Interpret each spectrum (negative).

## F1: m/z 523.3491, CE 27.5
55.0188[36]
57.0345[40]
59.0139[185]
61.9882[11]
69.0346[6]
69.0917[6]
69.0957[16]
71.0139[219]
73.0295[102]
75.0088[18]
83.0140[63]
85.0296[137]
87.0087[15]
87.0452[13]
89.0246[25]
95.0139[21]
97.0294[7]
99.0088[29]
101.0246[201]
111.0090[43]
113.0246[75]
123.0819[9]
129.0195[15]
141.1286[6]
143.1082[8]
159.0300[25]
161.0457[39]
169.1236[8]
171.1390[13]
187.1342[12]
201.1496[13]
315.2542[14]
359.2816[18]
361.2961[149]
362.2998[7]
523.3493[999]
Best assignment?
Ion C26H51O10-, likely [M-H]- of C26H52O10; structure open. Likely class: Fatty Acyls. Estimated probability 0.97.
Assigned peaks: 55.0188 C3H3O-; 57.0345 C3H5O-; 59.0139 C2H3O2-; 71.0139 C3H3O2-; 73.0295 C3H5O2-; 75.0088 C2H3O3-; 83.0140 C4H3O2-; 85.0296 C4H5O2-; 87.0087 C3H3O3-; 87.0452 C4H7O2-; 89.0246 C3H5O3-; 95.0139 C5H3O2-; 99.0088 C4H3O3-; 101.0246 C4H5O3-; 111.0090 C5H3O3-; 113.0246 C5H5O3-; 123.0819 C8H11O-; 129.0195 C5H5O4-; 159.0300 C6H7O5-; 161.0457 C6H9O5-; 171.1390 C10H19O2-; 187.1342 C10H19O3-; 201.1496 C11H21O3-; 315.2542 C18H35O4-; 359.2816 C20H39O5-; 361.2961 C20H41O5-; 523.3493 precursor

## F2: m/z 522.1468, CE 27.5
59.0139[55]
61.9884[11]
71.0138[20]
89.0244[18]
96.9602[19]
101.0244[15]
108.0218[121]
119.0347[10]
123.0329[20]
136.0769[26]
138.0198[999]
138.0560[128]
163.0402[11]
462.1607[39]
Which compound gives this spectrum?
Ion formula probably C20H28NO15-. Estimated probability 0.53.
Assigned peaks: 59.0139 C2H3O2-; 108.0218 C6H4O2-•; 138.0198 C6H4NO3-; 138.0560 C7H8NO2-

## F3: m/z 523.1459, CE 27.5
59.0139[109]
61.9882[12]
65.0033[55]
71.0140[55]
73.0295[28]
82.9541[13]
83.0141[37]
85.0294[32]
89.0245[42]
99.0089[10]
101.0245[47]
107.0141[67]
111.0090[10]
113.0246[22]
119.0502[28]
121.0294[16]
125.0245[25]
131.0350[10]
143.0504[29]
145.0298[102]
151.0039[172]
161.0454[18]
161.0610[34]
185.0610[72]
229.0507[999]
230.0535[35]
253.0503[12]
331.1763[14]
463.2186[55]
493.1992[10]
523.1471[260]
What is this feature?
Ion C24H27O13-, likely [M-H]- of C24H28O13; structure open. Estimated probability 0.99.
Assigned peaks: 59.0139 C2H3O2-; 65.0033 C4HO-; 71.0140 C3H3O2-; 89.0245 C3H5O3-; 101.0245 C4H5O3-; 145.0298 C9H5O2-; 185.0610 C12H9O2-; 229.0507 C13H9O4-; 523.1471 precursor
Chance of each structure for C24H28O13 [M-H]-: O=C(c1ccccc1)c1c(O)cc(O)cc1OC1OC(CO)C(O)C(O)C1OC1OCC(O)(CO)C1O (0.26); O=C(c1ccccc1)c1c(O)cc(O)cc1OC1OC(CO)C(O)C(O)C1OC1OCC(O)C(O)C1O (in silico) (0.04); O=C(c1ccccc1)c1c(O)cc(O)cc1OC1OC(COC2OCC(O)C(O)C2O)C(O)C(O)C1O (in silico) (0.04); something else (0.66)

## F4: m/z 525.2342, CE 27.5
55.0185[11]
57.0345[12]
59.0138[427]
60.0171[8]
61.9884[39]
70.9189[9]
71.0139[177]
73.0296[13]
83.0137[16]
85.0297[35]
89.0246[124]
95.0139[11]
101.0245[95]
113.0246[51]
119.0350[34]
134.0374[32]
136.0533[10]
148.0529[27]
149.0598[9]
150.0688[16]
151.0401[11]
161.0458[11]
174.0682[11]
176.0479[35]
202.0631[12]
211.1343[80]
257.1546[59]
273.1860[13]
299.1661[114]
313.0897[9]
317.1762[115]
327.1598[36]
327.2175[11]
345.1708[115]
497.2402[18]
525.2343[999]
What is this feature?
Ion C26H37O11-, likely [M-H]- of C26H38O11; structure open. Estimated probability 0.99.
Assigned peaks: 59.0138 C2H3O2-; 71.0139 C3H3O2-; 85.0297 C4H5O2-; 89.0246 C3H5O3-; 101.0245 C4H5O3-; 113.0246 C5H5O3-; 119.0350 C4H7O4-; 211.1343 C12H19O3-; 257.1546 C17H21O2-; 299.1661 C19H23O3-; 317.1762 C19H25O4-; 327.1598 C20H23O4-; 345.1708 C20H25O5-; 497.2402 C25H37O10- loss of CO; 525.2343 precursor

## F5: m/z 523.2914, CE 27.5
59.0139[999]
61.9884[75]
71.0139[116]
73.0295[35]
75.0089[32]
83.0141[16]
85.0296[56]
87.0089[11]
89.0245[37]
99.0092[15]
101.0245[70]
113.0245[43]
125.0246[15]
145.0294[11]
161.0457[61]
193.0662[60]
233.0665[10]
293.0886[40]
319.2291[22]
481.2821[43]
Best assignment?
Ion formula probably C28H43O9-. Estimated probability 0.66.
Assigned peaks: 59.0139 C2H3O2-; 71.0139 C3H3O2-; 85.0296 C4H5O2-; 101.0245 C4H5O3-; 113.0245 C5H5O3-; 161.0457 C6H9O5-; 193.0662 C14H9O-; 293.0886 C11H17O9-; 481.2821 C26H41O8- loss of C2H2O
Chance of each structure for C28H44O9 [M-H]-: Xylongoic acid C, CC(=O)OCC1OC(OCCC2(C)CCC3C(=CCC4C(C)(C(=O)O)CCCC34C)C2)C(O)C(O)C1O (0.08); CC(=O)OC1C(OCCC2(C)CCC3C(=CCC4C(C)(C(=O)O)CCCC34C)C2)OC(CO)C(O)C1O (in silico) (0.07); C=CC(C)(CCC1C(=C)CCC2C(C)(C(=O)O)CCCC12C)OC1OC(CO)C(O)C(O)C1OC(C)=O (in silico) (0.03); something else (0.82)

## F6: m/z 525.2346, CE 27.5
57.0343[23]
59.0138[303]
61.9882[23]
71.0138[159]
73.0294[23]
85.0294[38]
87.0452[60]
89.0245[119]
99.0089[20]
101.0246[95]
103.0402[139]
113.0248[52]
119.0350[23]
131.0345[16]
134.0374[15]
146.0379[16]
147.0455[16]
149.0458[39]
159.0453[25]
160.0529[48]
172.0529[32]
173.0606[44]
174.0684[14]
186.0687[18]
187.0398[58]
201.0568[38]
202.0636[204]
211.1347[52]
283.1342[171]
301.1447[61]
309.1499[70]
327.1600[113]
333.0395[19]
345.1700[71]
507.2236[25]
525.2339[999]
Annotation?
Ion formula probably C26H37O11-. Estimated probability 0.81.
Assigned peaks: 57.0343 C3H5O-; 59.0138 C2H3O2-; 71.0138 C3H3O2-; 73.0294 C3H5O2-; 85.0294 C4H5O2-; 87.0452 C4H7O2-; 89.0245 C3H5O3-; 99.0089 C4H3O3-; 101.0246 C4H5O3-; 103.0402 C4H7O3-; 113.0248 C5H5O3-; 119.0350 C4H7O4-; 131.0345 C5H7O4-; 147.0455 C9H7O2-; 149.0458 C5H9O5-; 159.0453 C10H7O2-; 160.0529 C10H8O2-•; 172.0529 C11H8O2-•; 173.0606 C11H9O2-; 187.0398 C11H7O3-; 201.0568 C12H9O3-; 202.0636 C12H10O3-•; 211.1347 C12H19O3-; 283.1342 C18H19O3-; 301.1447 C18H21O4-; 327.1600 C20H23O4-; 345.1700 C20H25O5-; 507.2236 C26H35O10- loss of H2O; 525.2339 precursor

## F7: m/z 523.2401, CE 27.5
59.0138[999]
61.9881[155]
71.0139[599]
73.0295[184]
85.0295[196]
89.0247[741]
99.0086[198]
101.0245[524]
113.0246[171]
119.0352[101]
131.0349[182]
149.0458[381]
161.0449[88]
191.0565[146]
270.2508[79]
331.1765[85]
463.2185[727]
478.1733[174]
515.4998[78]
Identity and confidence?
Ion formula C23H39O13-; adduct and structure open. Estimated probability 1.00.
Assigned peaks: 59.0138 C2H3O2-; 71.0139 C3H3O2-; 73.0295 C3H5O2-; 85.0295 C4H5O2-; 89.0247 C3H5O3-; 99.0086 C4H3O3-; 101.0245 C4H5O3-; 113.0246 C5H5O3-; 119.0352 C4H7O4-; 131.0349 C5H7O4-; 149.0458 C5H9O5-; 161.0449 C6H9O5-; 191.0565 C7H11O6-; 331.1765 C16H27O7-; 463.2185 C21H35O11- loss of C2H4O2

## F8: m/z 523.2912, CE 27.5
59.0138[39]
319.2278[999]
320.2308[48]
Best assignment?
Ion C28H43O9-, likely [M-H]- of C28H44O9; structure open. Likely class: Prenol lipids. Estimated probability 0.99.
Assigned peaks: 319.2278 C20H31O3-

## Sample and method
Study organism: Aconitum carmichaelii
MS platform: Q Exactive
Project: Reference metabolome of Aconitum carmichaelii, several tissues, redundant spectra removed
